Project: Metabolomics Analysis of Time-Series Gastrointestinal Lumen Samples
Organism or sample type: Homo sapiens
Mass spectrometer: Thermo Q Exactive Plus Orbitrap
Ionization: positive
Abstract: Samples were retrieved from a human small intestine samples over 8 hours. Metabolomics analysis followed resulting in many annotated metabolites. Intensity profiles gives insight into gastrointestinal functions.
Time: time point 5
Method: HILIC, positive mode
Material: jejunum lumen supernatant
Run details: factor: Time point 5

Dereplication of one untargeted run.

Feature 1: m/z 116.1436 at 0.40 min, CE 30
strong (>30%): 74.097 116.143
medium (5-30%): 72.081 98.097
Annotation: C7H18N+; most likely C7H17N as [M+H]+. No structure assigned.
Fragment ions: 72.081 C4H10N+ (C3H8 lost); 74.097 C4H12N+ (C3H6 lost); 116.143 precursor
Candidates for C7H17N [M+H]+, with the chance of each: 0.07 N-methyl-N-propylpropan-1-amine, CCCN(C)CCC; 0.04 CCCN(CC)CC; 0.89 other

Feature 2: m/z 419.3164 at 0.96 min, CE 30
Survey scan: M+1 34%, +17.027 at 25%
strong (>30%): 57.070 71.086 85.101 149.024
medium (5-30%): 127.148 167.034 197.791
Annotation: The ion is best explained as C26H43O4+.
Fragment ions: 57.070 C4H9+; 71.086 C5H11+; 85.101 C6H13+; 127.148 C9H19+; 149.024 C8H5O3+; 167.034 C8H7O4+

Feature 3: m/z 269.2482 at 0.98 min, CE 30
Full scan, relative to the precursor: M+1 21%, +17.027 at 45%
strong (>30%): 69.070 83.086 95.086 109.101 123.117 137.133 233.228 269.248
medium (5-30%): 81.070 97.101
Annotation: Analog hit: FA 16:1 | [M+H]+ | delta +14.0157 | +CH2. 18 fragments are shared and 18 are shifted. Formula C17H32O2, [M+H]+. Most simply one more CH2 (methylated form or homolog), position undetermined. The link is tentative.
Fragment ions: 69.070 C5H9+; 81.070 C6H9+; 83.086 C6H11+; 95.086 C7H11+; 97.101 C7H13+; 109.101 C8H13+; 123.117 C9H15+; 137.133 C10H17+; 233.228 C17H29+ (2 H2O lost); 269.248 precursor

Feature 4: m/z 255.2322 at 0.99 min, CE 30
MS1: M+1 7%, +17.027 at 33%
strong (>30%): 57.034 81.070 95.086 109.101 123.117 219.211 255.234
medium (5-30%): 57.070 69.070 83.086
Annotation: Ion formula C16H31O2+; adduct and structure open.
Fragment ions: 57.034 C3H5O+; 57.070 C4H9+; 69.070 C5H9+; 81.070 C6H9+; 83.086 C6H11+; 95.086 C7H11+; 109.101 C8H13+; 123.117 C9H15+; 219.211 C16H27+ (2 H2O lost); 255.234 precursor

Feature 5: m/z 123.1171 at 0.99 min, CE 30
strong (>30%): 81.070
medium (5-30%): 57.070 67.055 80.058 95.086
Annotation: Ion formula C9H15+; adduct and structure open.
Fragment ions: 57.070 C4H9+ (C5H6 lost); 67.055 C5H7+ (C4H8 lost); 81.070 C6H9+ (C3H6 lost); 95.086 C7H11+ (C2H4 lost)

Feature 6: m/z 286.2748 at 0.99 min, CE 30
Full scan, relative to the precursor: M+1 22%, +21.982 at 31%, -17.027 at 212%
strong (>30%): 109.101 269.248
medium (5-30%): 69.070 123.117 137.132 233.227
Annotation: Ion formula C17H36NO2+; adduct and structure open.
Fragment ions: 69.070 C5H9+; 109.101 C8H13+; 123.117 C9H15+; 137.132 C10H17+; 233.227 C17H29+ (2 H2O + NH3 lost); 269.248 C17H33O2+ (NH3 lost)

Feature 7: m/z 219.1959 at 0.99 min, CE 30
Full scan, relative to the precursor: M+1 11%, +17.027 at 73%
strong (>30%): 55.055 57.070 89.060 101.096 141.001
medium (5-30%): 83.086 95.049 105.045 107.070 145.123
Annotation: Ion formula C12H27O3+; adduct and structure open.
Fragment ions: 55.055 C4H7+; 57.070 C4H9+; 83.086 C6H11+; 101.096 C6H13O+; 107.070 C4H11O3+; 145.123 C8H17O2+ (C4H10O lost)

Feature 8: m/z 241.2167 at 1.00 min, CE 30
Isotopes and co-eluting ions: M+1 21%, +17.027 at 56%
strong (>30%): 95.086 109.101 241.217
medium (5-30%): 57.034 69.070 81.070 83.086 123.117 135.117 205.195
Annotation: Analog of FA 18:1; mass difference -42.0470, -C3H6. 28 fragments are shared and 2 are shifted. Likely C15H28O2, observed as [M+H]+. Most simply C3H6 fewer (shorter chain), position undetermined. Treat the relationship as a lead only.
Fragment ions: 57.034 C3H5O+; 69.070 C5H9+; 81.070 C6H9+; 83.086 C6H11+; 95.086 C7H11+; 109.101 C8H13+; 123.117 C9H15+; 205.195 C15H25+ (2 H2O lost); 241.217 precursor

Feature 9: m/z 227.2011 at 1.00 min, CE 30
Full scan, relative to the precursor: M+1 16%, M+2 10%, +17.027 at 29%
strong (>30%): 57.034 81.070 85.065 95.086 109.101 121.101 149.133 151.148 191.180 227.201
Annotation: C14H27O2+; most likely C14H26O2 as [M+H]+. No structure assigned.
Fragment ions: 57.034 C3H5O+; 81.070 C6H9+; 85.065 C5H9O+; 95.086 C7H11+; 109.101 C8H13+; 121.101 C9H13+; 149.133 C11H17+ (C3H10O2 lost); 151.148 C11H19+ (C3H8O2 lost); 191.180 C14H23+ (2 H2O lost); 227.201 precursor

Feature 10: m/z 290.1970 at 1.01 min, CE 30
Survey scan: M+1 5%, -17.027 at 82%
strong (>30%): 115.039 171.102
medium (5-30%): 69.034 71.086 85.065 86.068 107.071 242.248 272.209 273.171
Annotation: Ion formula C14H28NO5+; adduct and structure open.
Fragment ions: 69.034 C4H5O+; 71.086 C5H11+; 85.065 C5H9O+; 107.071 C4H11O3+; 115.039 C5H7O3+; 171.102 C9H15O3+; 273.171 C14H25O5+ (NH3 lost)

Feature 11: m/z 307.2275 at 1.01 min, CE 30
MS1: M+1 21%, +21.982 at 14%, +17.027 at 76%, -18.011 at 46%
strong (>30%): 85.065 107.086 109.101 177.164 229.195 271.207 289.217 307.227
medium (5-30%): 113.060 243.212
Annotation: Ion formula C19H31O3+; adduct and structure open.
Fragment ions: 85.065 C5H9O+; 107.086 C8H11+; 109.101 C8H13+; 113.060 C6H9O2+; 177.164 C13H21+; 229.195 C17H25+ (C2H6O3 lost); 243.212 C18H27+ (CH2O2 + H2O lost); 271.207 C19H27O+ (2 H2O lost); 289.217 C19H29O2+ (H2O lost); 307.227 precursor

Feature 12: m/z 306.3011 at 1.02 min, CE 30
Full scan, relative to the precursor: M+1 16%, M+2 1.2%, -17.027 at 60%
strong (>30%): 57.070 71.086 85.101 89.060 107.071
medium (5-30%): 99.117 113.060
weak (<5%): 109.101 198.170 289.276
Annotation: C17H40NO3+; most likely C17H36O3 as [M+NH4]+. No structure assigned.
Fragment ions: 57.070 C4H9+; 71.086 C5H11+; 85.101 C6H13+; 99.117 C7H15+; 107.071 C4H11O3+
Candidates for C17H36O3 [M+NH4]+, with the chance of each: 0.16 2-(2-tridecoxyethoxy)ethanol, CCCCCCCCCCCCCOCCOCCO; 0.84 other

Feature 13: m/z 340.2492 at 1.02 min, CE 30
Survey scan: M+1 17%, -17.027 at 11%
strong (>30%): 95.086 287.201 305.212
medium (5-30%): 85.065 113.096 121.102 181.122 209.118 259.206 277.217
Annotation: Ion formula C19H34NO4+; adduct and structure open.
Fragment ions: 85.065 C5H9O+; 95.086 C7H11+; 113.096 C7H13O+; 121.102 C9H13+; 181.122 C11H17O2+; 209.118 C12H17O3+; 259.206 C18H27O+ (CH7NO3 lost); 277.217 C18H29O2+ (CH5NO2 lost); 287.201 C19H27O2+ (2 H2O + NH3 lost); 305.212 C19H29O3+ (H2O + NH3 lost)

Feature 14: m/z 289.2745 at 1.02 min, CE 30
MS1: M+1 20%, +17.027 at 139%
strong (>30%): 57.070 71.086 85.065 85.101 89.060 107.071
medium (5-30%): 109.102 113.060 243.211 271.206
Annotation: C17H37O3+; most likely C17H36O3 as [M+H]+. No structure assigned. Likely class: Organooxygen compounds.
Fragment ions: 57.070 C4H9+; 71.086 C5H11+; 85.065 C5H9O+; 85.101 C6H13+; 107.071 C4H11O3+; 109.102 C8H13+
Candidates for C17H36O3 [M+H]+, with the chance of each: 0.27 2-(2-tridecoxyethoxy)ethanol, CCCCCCCCCCCCCOCCOCCO; 0.73 other

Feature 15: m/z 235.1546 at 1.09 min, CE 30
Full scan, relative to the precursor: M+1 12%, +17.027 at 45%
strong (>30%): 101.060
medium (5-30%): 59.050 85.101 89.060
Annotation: C11H23O5+; most likely C11H22O5 as [M+H]+. No structure assigned.
Fragment ions: 59.050 C3H7O+; 85.101 C6H13+; 89.060 C4H9O2+; 101.060 C5H9O2+

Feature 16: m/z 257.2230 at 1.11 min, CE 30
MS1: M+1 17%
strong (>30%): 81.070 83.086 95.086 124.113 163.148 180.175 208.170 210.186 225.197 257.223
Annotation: The ion is best explained as C14H29N2O2+.
Fragment ions: 81.070 C6H9+; 83.086 C6H11+; 95.086 C7H11+; 124.113 C8H14N+; 163.148 C12H19+ (C2H10N2O2 lost); 180.175 C12H22N+ (C2H7NO2 lost); 208.170 C13H22NO+ (CH7NO lost); 210.186 C13H24NO+ (CH5NO lost); 225.197 C13H25N2O+ (CH4O lost); 257.223 precursor

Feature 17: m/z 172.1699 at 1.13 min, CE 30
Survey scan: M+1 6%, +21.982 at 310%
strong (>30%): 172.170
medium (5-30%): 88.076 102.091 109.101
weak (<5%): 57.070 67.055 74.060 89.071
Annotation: C10H22NO+; most likely C10H21NO as [M+H]+. No structure assigned.
Fragment ions: 57.070 C4H9+; 67.055 C5H7+; 74.060 C3H8NO+ (C7H14 lost); 88.076 C4H10NO+ (C6H12 lost); 102.091 C5H12NO+ (C5H10 lost); 109.101 C8H13+ (C2H9NO lost); 172.170 precursor
Candidates for C10H21NO [M+H]+, with the chance of each: 0.23 Decanamide, CCCCCCCCCC(N)=O; 0.77 other

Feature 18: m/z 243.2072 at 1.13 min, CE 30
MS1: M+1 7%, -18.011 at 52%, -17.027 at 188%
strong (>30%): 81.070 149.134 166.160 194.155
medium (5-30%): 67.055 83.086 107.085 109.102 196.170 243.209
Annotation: Ion formula C13H27N2O2+; adduct and structure open. This ion alone may not settle the call.
Fragment ions: 67.055 C5H7+; 81.070 C6H9+; 83.086 C6H11+; 107.085 C8H11+; 109.102 C8H13+; 166.160 C11H20N+ (C2H7NO2 lost); 194.155 C12H20NO+ (CH7NO lost); 196.170 C12H22NO+ (CH5NO lost); 243.209 precursor

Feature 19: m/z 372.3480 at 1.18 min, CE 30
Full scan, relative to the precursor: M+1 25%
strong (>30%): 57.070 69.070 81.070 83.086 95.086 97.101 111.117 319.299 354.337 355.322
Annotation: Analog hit: FA 22:1 amide | [M+H]+ | delta +34.0055 | +H2O2. (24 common, 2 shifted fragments) Ion C22H46NO3+, neutral C22H45NO3. The formula is firmer than the structure.
Fragment ions: 57.070 C4H9+; 69.070 C5H9+; 81.070 C6H9+; 83.086 C6H11+; 95.086 C7H11+; 97.101 C7H13+; 111.117 C8H15+; 355.322 C22H43O3+ (NH3 lost)

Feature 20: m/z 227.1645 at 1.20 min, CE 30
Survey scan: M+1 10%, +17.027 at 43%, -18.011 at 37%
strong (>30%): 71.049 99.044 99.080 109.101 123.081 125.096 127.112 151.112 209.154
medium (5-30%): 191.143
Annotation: Ion formula C13H23O3+; adduct and structure open.
Fragment ions: 71.049 C4H7O+; 99.044 C5H7O2+; 99.080 C6H11O+; 109.101 C8H13+; 123.081 C8H11O+; 125.096 C8H13O+; 127.112 C8H15O+; 151.112 C10H15O+ (C3H8O2 lost); 191.143 C13H19O+ (2 H2O lost); 209.154 C13H21O2+ (H2O lost)

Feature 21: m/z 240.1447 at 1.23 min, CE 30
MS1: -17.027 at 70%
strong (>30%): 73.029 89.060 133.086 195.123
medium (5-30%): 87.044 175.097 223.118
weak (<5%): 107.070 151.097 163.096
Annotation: Ion formula C9H22NO6+; adduct and structure open.
Fragment ions: 73.029 C3H5O2+; 87.044 C4H7O2+; 89.060 C4H9O2+; 107.070 C4H11O3+; 133.086 C6H13O3+; 151.097 C6H15O4+ (C3H7NO2 lost); 163.096 C7H15O4+ (C2H7NO2 lost); 175.097 C8H15O4+ (CH7NO2 lost); 195.123 C8H19O5+ (CH3NO lost); 223.118 C9H19O6+ (NH3 lost)

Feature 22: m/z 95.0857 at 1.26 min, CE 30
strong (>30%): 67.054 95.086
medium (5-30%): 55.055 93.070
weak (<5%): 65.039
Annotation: Ion formula C7H11+; adduct and structure open.
Fragment ions: 55.055 C4H7+ (C3H4 lost); 65.039 C5H5+ (C2H6 lost); 67.054 C5H7+ (C2H4 lost); 95.086 precursor

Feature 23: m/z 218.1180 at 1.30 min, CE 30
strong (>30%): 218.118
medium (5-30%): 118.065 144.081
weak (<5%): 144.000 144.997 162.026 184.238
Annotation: Ion formula C13H16NO2+; adduct and structure open.
Fragment ions: 118.065 C8H8N+; 144.081 C10H10N+ (C3H6O2 lost); 218.118 precursor

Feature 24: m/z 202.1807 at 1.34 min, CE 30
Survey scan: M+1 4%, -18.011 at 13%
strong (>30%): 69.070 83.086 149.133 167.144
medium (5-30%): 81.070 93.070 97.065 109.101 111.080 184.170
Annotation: Ion formula C11H24NO2+; adduct and structure open.
Fragment ions: 69.070 C5H9+; 81.070 C6H9+; 83.086 C6H11+; 93.070 C7H9+; 97.065 C6H9O+; 109.101 C8H13+ (C3H11NO2 lost); 111.080 C7H11O+ (C4H13NO lost); 149.133 C11H17+ (2 H2O + NH3 lost); 167.144 C11H19O+ (H2O + NH3 lost); 184.170 C11H22NO+ (H2O lost)
Candidates for C11H23NO2 [M+H]+, with the chance of each: 0.20 3-hydroxyundecanamide, CCCCCCCCC(O)CC(N)=O; 0.09 10-aminoundecanoic acid, CC(N)CCCCCCCCC(=O)O; 0.04 11-hydroxyundecanamide, NC(=O)CCCCCCCCCCO; 0.67 other

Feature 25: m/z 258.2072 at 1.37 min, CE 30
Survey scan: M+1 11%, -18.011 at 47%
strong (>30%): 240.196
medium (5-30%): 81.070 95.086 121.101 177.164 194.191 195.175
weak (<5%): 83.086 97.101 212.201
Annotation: C14H28NO3+; most likely C14H27NO3 as [M+H]+. No structure assigned.
Fragment ions: 81.070 C6H9+; 95.086 C7H11+; 97.101 C7H13+; 121.101 C9H13+; 177.164 C13H21+ (CH7NO3 lost); 194.191 C13H24N+ (CH2O2 + H2O lost); 195.175 C13H23O+ (CH5NO2 lost); 240.196 C14H26NO2+ (H2O lost)
Candidates for C14H27NO3 [M+H]+, with the chance of each: 0.12 14-amino-14-oxotetradecanoic acid, NC(=O)CCCCCCCCCCCCC(=O)O (in silico); 0.06 14-amino-7-oxotetradecanoic acid, NCCCCCCCC(=O)CCCCCC(=O)O; 0.82 other

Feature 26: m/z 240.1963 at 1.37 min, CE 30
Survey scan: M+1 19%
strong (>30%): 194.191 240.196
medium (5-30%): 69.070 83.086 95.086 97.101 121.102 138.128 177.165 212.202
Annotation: Ion formula C14H26NO2+; adduct and structure open.
Fragment ions: 69.070 C5H9+; 83.086 C6H11+; 95.086 C7H11+; 97.101 C7H13+; 121.102 C9H13+; 138.128 C9H16N+; 177.165 C13H21+ (CH5NO2 lost); 194.191 C13H24N+ (CH2O2 lost); 212.202 C13H26NO+ (CO lost); 240.196 precursor

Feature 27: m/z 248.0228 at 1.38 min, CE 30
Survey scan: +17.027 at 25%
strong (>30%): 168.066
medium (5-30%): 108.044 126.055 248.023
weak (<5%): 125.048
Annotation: C8H10NO6S+; most likely C8H9NO6S as [M+H]+. No structure assigned.
Fragment ions: 108.044 C6H6NO+; 126.055 C6H8NO2+; 168.066 C8H10NO3+ (SO3 lost); 248.023 precursor
Candidates for C8H9NO6S [M+H]+, with the chance of each: 0.30 (5-acetamido-2-hydroxyphenyl) hydrogen sulfate, CC(=O)Nc1ccc(O)c(OS(=O)(=O)O)c1; 0.08 CC(=O)Nc1ccc(OS(=O)(=O)O)c(O)c1 (in silico); 0.05 4-(acetylamino)-3-hydroxyphenyl hydrogen sulfate, CC(=O)Nc1ccc(OS(=O)(=O)O)cc1O; 0.57 other

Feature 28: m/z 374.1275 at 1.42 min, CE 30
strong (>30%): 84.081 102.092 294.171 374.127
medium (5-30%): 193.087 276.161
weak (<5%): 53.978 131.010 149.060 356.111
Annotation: C16H24NO7S+; most likely C16H23NO7S as [M+H]+. No structure assigned.
Fragment ions: 84.081 C5H10N+; 102.092 C5H12NO+; 193.087 C11H13O3+; 276.161 C16H22NO3+ (H2O4S lost); 294.171 C16H24NO4+ (SO3 lost); 374.127 precursor
Candidates for C16H23NO7S [M+H]+, with the chance of each: 0.46 O=C(CCCCc1ccc(O)c(OS(=O)(=O)O)c1)N1CCC(O)CC1; 0.03 O=C(CCCCc1ccc(O)c(OS(=O)(=O)O)c1)N1CCCC(O)C1 (in silico); 0.51 other

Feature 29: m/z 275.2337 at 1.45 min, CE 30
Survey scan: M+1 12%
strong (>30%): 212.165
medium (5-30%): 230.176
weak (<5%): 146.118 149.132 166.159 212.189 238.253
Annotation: C14H31N2O3+; most likely C14H27NO3 as [M+NH4]+. No structure assigned.
Fragment ions: 166.159 C11H20N+; 212.165 C12H22NO2+ (C2H9NO lost); 230.176 C12H24NO3+ (C2H7N lost)
Candidates for C14H27NO3 [M+NH4]+, with the chance of each: 0.25 12-(dimethylamino)-12-oxododecanoic acid, CN(C)C(=O)CCCCCCCCCCC(=O)O; 0.21 12-(ethylamino)-12-oxododecanoic acid, CCNC(=O)CCCCCCCCCCC(=O)O; 0.03 N-Lauroylglycine, CCCCCCCCCCCC(=O)NCC(=O)O; 0.51 other

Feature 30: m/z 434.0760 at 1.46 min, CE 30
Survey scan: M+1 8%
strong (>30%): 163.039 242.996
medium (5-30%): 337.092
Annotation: Ion formula C16H20NO11S+; adduct and structure open.
Fragment ions: 163.039 C9H7O3+; 242.996 C9H7O6S+; 337.092 C16H17O8+ (H3NO3S lost)
